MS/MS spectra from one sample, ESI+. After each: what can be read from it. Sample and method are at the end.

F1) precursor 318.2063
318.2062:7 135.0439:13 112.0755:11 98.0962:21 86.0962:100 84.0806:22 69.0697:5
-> Ion formula C19H28NO3+; adduct and structure open. Confidence 1.00. Eluted at 11.3 min.
Assigned peaks: 318.2062 C19H28NO3+ (precursor); 135.0439 C8H7O2+ (C11H21NO lost); 112.0755 C6H10NO+; 98.0962 C6H12N+; 86.0962 C5H12N+; 84.0806 C5H10N+; 69.0697 C5H9+

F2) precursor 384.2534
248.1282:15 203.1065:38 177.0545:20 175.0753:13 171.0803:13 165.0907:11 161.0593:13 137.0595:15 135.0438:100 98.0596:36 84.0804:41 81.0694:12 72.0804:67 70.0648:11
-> Ion formula C24H34NO3+; adduct and structure open. Confidence 1.00. Eluted at 11.2 min.
Assigned peaks: 248.1282 C14H18NO3+ (C10H16 lost); 203.1065 C13H15O2+ (C11H19NO lost); 177.0545 C10H9O3+; 175.0753 C11H11O2+; 171.0803 C12H11O+; 165.0907 C10H13O2+; 161.0593 C10H9O2+; 137.0595 C8H9O2+; 135.0438 C8H7O2+; 98.0596 C5H8NO+; 84.0804 C5H10N+; 81.0694 C6H9+; 72.0804 C4H10N+; 70.0648 C4H8N+

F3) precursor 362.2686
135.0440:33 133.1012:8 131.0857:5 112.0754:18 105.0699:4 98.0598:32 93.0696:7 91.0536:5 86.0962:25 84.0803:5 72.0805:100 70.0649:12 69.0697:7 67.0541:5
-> Ion formula C22H36NO3+; adduct and structure open. Confidence 1.00. Eluted at 11.2 min.
Assigned peaks: 135.0440 C8H7O2+; 133.1012 C10H13+; 131.0857 C10H11+; 112.0754 C6H10NO+; 105.0699 C8H9+; 98.0598 C5H8NO+; 93.0696 C7H9+; 91.0536 C7H7+; 86.0962 C5H12N+; 84.0803 C5H10N+; 72.0805 C4H10N+; 70.0649 C4H8N+; 69.0697 C5H9+; 67.0541 C5H7+

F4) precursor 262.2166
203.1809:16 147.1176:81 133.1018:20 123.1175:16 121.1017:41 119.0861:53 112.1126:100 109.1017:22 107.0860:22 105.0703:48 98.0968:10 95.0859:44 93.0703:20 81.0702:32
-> Ion formula C17H28NO+; adduct and structure open. Confidence 0.99. Eluted at 11.2 min.
Assigned peaks: 133.1018 C10H13+ (C7H15NO lost); 123.1175 C9H15+ (C8H13NO lost); 121.1017 C9H13+ (C8H15NO lost); 119.0861 C9H11+ (C8H17NO lost); 112.1126 C7H14N+ (C10H14O lost); 109.1017 C8H13+ (C9H15NO lost); 107.0860 C8H11+ (C9H17NO lost); 105.0703 C8H9+ (C9H19NO lost); 98.0968 C6H12N+ (C11H16O lost); 95.0859 C7H11+ (C10H17NO lost); 93.0703 C7H9+ (C10H19NO lost); 81.0702 C6H9+ (C11H19NO lost)

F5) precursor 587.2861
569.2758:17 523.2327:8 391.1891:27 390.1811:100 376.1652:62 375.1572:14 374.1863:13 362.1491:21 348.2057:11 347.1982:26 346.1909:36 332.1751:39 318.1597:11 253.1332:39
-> C33H39N4O6+; most likely C33H38N4O6 as [M+H]+. No structure assigned. Class: Tetrapyrroles and derivatives. Confidence 0.98. Eluted at 11.3 min.
Assigned peaks: 569.2758 C33H37N4O5+ (H2O lost); 523.2327 C31H31N4O4+ (C2H8O2 lost); 391.1891 C25H27O4+ (C8H12N4O2 lost); 390.1811 C23H24N3O3+ (C10H15NO3 lost); 376.1652 C22H22N3O3+; 374.1863 C23H24N3O2+; 362.1491 C21H20N3O3+; 348.2057 C22H26N3O+; 347.1982 C22H25N3O+•; 346.1909 C22H24N3O+; 332.1751 C21H22N3O+; 318.1597 C20H20N3O+; 253.1332 C16H17N2O+

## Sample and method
Source: Piper
Mass spectrometer: Orbitrap ID-X
Preparation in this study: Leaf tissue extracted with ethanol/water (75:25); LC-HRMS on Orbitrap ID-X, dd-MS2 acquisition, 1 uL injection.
Extract: ethanol/water 75:25
Material: leaf
Method: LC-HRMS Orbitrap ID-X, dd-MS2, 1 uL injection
Title: Piper Plants LC-HRMS Screening
